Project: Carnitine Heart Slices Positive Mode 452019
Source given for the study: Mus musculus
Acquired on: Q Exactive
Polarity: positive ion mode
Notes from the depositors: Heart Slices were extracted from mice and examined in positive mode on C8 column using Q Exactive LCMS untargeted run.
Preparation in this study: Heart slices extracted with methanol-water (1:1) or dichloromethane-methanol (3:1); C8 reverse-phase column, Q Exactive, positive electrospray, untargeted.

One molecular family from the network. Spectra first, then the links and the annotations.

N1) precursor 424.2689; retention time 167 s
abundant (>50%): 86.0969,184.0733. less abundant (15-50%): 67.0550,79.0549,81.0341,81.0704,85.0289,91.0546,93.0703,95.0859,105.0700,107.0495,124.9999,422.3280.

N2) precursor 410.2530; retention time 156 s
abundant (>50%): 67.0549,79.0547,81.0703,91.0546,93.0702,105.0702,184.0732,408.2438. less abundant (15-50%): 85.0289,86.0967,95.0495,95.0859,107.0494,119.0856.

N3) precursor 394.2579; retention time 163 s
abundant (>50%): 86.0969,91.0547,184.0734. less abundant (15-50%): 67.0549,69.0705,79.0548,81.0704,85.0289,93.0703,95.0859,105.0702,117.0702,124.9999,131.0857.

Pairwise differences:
N1 vs N3: delta m/z 30.0110, +CH2O
N2 vs N3: delta m/z 15.9950, +O

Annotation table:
N3: Level 3: CAR 15:4;O | C22H35NO5 | [M+H]+.
N1: Lipid: CAR 16:4;O2 (C23H37NO6, [M+H]+).
N2: Lipid: CAR 15:4;O2 (C22H35NO6, [M+H]+).
